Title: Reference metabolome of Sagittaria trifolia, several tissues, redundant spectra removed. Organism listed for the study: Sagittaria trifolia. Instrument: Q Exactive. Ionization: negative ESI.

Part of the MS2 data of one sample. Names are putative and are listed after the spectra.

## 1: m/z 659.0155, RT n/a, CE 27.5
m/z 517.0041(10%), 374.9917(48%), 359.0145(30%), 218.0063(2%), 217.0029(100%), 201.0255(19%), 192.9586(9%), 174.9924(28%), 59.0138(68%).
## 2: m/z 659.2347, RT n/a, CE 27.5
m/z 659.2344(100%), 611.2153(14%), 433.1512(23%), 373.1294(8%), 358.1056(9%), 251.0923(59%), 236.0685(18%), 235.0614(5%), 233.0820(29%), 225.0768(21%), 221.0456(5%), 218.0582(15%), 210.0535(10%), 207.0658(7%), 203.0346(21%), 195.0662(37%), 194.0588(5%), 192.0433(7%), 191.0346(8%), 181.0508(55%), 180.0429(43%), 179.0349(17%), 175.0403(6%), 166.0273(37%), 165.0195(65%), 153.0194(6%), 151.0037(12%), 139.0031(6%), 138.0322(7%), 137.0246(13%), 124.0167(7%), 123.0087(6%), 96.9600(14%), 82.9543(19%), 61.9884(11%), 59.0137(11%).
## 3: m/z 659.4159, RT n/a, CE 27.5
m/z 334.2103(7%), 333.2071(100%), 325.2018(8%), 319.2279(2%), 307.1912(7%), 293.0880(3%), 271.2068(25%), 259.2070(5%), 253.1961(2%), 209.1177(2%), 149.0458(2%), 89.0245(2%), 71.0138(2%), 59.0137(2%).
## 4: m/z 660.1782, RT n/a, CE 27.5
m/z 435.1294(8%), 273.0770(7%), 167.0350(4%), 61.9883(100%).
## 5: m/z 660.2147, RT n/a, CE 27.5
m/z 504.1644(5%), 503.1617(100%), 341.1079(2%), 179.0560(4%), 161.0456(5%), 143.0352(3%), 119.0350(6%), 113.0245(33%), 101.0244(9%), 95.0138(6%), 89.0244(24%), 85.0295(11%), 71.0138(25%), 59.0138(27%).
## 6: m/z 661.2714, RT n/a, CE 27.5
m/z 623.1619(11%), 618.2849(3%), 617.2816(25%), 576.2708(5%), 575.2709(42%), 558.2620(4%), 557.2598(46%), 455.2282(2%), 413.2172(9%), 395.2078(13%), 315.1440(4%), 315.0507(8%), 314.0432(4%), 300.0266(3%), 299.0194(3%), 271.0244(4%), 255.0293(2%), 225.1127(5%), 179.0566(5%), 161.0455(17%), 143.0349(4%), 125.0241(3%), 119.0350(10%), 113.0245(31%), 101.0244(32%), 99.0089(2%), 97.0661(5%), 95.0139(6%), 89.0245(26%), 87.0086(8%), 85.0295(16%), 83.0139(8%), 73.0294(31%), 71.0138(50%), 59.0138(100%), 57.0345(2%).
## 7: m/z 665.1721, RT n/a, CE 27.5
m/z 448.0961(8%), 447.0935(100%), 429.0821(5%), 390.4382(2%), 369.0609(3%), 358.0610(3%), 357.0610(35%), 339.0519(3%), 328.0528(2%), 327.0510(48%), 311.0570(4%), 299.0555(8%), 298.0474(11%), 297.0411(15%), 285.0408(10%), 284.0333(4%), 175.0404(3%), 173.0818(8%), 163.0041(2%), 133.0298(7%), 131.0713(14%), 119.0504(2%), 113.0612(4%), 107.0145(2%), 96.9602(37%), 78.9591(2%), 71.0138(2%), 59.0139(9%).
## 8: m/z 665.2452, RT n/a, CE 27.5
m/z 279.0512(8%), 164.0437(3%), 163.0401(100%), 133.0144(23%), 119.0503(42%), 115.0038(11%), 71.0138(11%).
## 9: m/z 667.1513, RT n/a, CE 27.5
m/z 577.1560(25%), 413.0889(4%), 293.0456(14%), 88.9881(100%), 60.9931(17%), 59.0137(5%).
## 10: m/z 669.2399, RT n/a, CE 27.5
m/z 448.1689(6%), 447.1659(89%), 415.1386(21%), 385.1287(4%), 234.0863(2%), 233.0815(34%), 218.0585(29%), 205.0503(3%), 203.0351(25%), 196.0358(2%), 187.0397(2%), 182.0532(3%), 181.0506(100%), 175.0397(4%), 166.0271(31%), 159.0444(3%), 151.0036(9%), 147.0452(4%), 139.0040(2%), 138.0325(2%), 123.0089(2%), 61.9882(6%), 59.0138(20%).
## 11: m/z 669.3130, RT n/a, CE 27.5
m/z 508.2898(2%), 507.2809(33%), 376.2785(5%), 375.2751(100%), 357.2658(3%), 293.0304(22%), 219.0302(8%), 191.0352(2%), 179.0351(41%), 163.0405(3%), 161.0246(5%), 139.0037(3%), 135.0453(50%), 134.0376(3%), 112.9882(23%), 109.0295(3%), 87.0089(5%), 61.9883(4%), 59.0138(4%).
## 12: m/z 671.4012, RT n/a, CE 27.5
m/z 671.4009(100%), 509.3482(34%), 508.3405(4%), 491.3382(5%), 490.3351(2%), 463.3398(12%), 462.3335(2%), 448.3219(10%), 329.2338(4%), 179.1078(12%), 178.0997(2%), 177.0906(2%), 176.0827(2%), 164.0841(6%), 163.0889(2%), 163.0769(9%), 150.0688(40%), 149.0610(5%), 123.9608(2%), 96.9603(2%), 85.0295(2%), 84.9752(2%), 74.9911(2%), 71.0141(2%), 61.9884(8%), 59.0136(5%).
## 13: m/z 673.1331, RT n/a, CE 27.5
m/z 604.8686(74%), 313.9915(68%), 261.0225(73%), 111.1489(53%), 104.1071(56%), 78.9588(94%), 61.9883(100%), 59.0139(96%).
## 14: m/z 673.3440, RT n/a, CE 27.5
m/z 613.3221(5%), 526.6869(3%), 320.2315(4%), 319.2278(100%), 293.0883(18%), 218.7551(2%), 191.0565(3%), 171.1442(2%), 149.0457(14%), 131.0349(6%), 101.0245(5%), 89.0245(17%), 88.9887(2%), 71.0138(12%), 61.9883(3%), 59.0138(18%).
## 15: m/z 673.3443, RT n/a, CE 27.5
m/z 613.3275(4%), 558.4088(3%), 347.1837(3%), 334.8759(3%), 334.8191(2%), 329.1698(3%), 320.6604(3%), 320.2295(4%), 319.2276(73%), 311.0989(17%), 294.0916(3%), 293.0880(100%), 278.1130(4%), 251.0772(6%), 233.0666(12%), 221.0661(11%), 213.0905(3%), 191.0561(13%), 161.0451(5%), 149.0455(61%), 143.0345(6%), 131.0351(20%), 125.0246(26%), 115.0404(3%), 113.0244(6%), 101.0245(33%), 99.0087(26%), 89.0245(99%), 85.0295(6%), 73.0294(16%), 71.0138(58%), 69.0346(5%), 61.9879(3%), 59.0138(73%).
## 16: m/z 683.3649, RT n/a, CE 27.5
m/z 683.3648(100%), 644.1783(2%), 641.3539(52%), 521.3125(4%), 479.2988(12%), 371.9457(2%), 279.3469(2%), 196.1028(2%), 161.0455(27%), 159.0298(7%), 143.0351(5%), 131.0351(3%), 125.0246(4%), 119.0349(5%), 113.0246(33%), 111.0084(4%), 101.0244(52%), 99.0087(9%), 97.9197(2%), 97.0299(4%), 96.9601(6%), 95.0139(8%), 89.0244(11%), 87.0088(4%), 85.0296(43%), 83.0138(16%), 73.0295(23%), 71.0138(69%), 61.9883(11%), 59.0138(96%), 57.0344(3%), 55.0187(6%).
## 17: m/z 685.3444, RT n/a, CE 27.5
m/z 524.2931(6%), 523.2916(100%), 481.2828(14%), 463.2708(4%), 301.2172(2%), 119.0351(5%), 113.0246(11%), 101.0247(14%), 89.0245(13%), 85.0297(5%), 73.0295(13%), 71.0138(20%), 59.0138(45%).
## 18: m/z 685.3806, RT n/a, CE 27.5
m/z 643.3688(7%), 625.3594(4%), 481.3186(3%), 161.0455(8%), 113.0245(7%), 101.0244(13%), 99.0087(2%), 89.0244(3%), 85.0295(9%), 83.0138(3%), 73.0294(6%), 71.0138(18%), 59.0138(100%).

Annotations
1 (659.0155): Not annotated.
2 (659.2347): Ion formula C33H39O14-; adduct and structure open. Class: Furanoid lignans.
Assigned peaks: 659.2344 C33H39O14- (precursor) | 611.2153 C32H35O12- | 433.1512 C22H25O9- | 373.1294 C20H21O7- | 358.1056 C19H18O7-• | 251.0923 C13H15O5- | 236.0685 C12H12O5-• | 235.0614 C12H11O5- | 233.0820 C13H13O4- | 225.0768 C11H13O5- | 221.0456 C11H9O5- | 218.0582 C12H10O4-• | 210.0535 C10H10O5-• | 207.0658 C11H11O4- | 203.0346 C11H7O4- | 195.0662 C10H11O4- | 192.0433 C10H8O4-• | 191.0346 C10H7O4- | 181.0508 C9H9O4- | 180.0429 C9H8O4-• | 179.0349 C9H7O4- | 175.0403 C10H7O3- | 166.0273 C8H6O4-• | 165.0195 C8H5O4- | 153.0194 C7H5O4- | 138.0322 C7H6O3-• | 137.0246 C7H5O3- | 124.0167 C6H4O3-• | 59.0137 C2H3O2-
3 (659.4159): No annotation.
4 (660.1782): The ion is best explained as C27H34NO18-.
Assigned peaks: 435.1294 C21H23O10- | 273.0770 C15H13O5- | 167.0350 C8H7O4-
5 (660.2147): Precursor ion composition C28H38NO17-; no structure assigned.
Assigned peaks: 503.1617 C18H31O16- | 161.0456 C6H9O5- | 119.0350 C4H7O4- | 113.0245 C5H5O3- | 101.0244 C4H5O3- | 95.0138 C5H3O2- | 89.0244 C3H5O3- | 85.0295 C4H5O2- | 71.0138 C3H3O2- | 59.0138 C2H3O2-
6 (661.2714): Ion formula C30H45O16-; adduct and structure open.
Assigned peaks: 617.2816 C29H45O14- | 575.2709 C27H43O13- | 557.2598 C27H41O12- | 395.2078 C21H31O7- | 315.0507 C16H11O7- | 225.1127 C12H17O4- | 179.0566 C6H11O6- | 161.0455 C6H9O5- | 119.0350 C4H7O4- | 113.0245 C5H5O3- | 101.0244 C4H5O3- | 97.0661 C6H9O- | 95.0139 C5H3O2- | 89.0245 C3H5O3- | 87.0086 C3H3O3- | 85.0295 C4H5O2- | 83.0139 C4H3O2- | 73.0294 C3H5O2- | 71.0138 C3H3O2- | 59.0138 C2H3O2-
7 (665.1721): Ion formula C30H33O17-; adduct and structure open.
Assigned peaks: 447.0935 C21H19O11- | 429.0821 C21H17O10- | 357.0610 C18H13O8- | 327.0510 C17H11O7- | 311.0570 C17H11O6- | 297.0411 C16H9O6- | 285.0408 C15H9O6- | 173.0818 C8H13O4- | 133.0298 C8H5O2- | 131.0713 C6H11O3- | 59.0139 C2H3O2-
8 (665.2452): Ion C32H41O15-, likely [M-H]- of C32H42O15; structure open.
Assigned peaks: 279.0512 C13H11O7- | 163.0401 C9H7O3- | 133.0144 C4H5O5- | 119.0503 C8H7O- | 115.0038 C4H3O4- | 71.0138 C3H3O2-
9 (667.1513): Ion formula C29H31O18-; adduct and structure open.
Assigned peaks: 577.1560 C27H29O14- | 293.0456 C17H9O5- | 88.9881 C2HO4- | 60.9931 CHO3- | 59.0137 C2H3O2-
10 (669.2399): Ion C31H41O16-, likely [M+CH3COO]- of C29H38O14; structure open.
Assigned peaks: 447.1659 C23H27O9- | 385.1287 C21H21O7- | 233.0815 C13H13O4- | 218.0585 C12H10O4-• | 203.0351 C11H7O4- | 181.0506 C9H9O4- | 175.0397 C10H7O3- | 166.0271 C8H6O4-• | 147.0452 C9H7O2- | 59.0138 C2H3O2-
11 (669.3130): Ion formula C33H49O14-; adduct and structure open.
Assigned peaks: 507.2809 C24H43O11- | 375.2751 C20H39O6- | 293.0304 C13H9O8- | 219.0302 C11H7O5- | 179.0351 C9H7O4- | 161.0246 C9H5O3- | 135.0453 C8H7O2- | 112.9882 C4HO4- | 87.0089 C3H3O3-
12 (671.4012): Ion formula C35H59O12-; adduct and structure open.
Assigned peaks: 671.4009 C35H59O12- (precursor) | 509.3482 C29H49O7- | 508.3405 C29H48O7-• | 491.3382 C29H47O6- | 329.2338 C18H33O5- | 179.1078 C11H15O2- | 164.0841 C10H12O2-• | 163.0769 C10H11O2- | 150.0688 C9H10O2-• | 149.0610 C9H9O2- | 85.0295 C4H5O2- | 71.0141 C3H3O2- | 59.0136 C2H3O2-
13 (673.1331): Unassigned.
14 (673.3440): Ion formula probably C33H53O14-.
Assigned peaks: 613.3221 C31H49O12- | 319.2278 C20H31O3- | 293.0883 C11H17O9- | 149.0457 C5H9O5- | 131.0349 C5H7O4- | 101.0245 C4H5O3- | 89.0245 C3H5O3- | 71.0138 C3H3O2- | 59.0138 C2H3O2-
15 (673.3443): Ion formula probably C33H53O14-.
Assigned peaks: 319.2276 C20H31O3- | 311.0989 C11H19O10- | 293.0880 C11H17O9- | 251.0772 C9H15O8- | 233.0666 C9H13O7- | 221.0661 C8H13O7- | 191.0561 C7H11O6- | 161.0451 C6H9O5- | 149.0455 C5H9O5- | 143.0345 C6H7O4- | 131.0351 C5H7O4- | 125.0246 C6H5O3- | 113.0244 C5H5O3- | 101.0245 C4H5O3- | 99.0087 C4H3O3- | 89.0245 C3H5O3- | 85.0295 C4H5O2- | 73.0294 C3H5O2- | 71.0138 C3H3O2- | 69.0346 C4H5O- | 59.0138 C2H3O2-
16 (683.3649): Ion formula C35H55O13-; adduct and structure open.
Assigned peaks: 683.3648 C35H55O13- (precursor) | 641.3539 C33H53O12- | 521.3125 C29H45O8- | 161.0455 C6H9O5- | 159.0298 C6H7O5- | 143.0351 C6H7O4- | 119.0349 C4H7O4- | 113.0246 C5H5O3- | 101.0244 C4H5O3- | 99.0087 C4H3O3- | 97.0299 C5H5O2- | 95.0139 C5H3O2- | 89.0244 C3H5O3- | 85.0296 C4H5O2- | 83.0138 C4H3O2- | 73.0295 C3H5O2- | 71.0138 C3H3O2- | 59.0138 C2H3O2- | 55.0187 C3H3O-
17 (685.3444): Ion formula C34H53O14-; adduct and structure open.
Assigned peaks: 523.2916 C28H43O9- | 481.2828 C26H41O8- | 463.2708 C26H39O7- | 119.0351 C4H7O4- | 113.0246 C5H5O3- | 101.0247 C4H5O3- | 89.0245 C3H5O3- | 85.0297 C4H5O2- | 73.0295 C3H5O2- | 71.0138 C3H3O2- | 59.0138 C2H3O2-
18 (685.3806): Ion formula C35H57O13-; adduct and structure open.
Assigned peaks: 643.3688 C33H55O12- | 625.3594 C33H53O11- | 161.0455 C6H9O5- | 113.0245 C5H5O3- | 101.0244 C4H5O3- | 85.0295 C4H5O2- | 73.0294 C3H5O2- | 71.0138 C3H3O2- | 59.0138 C2H3O2-
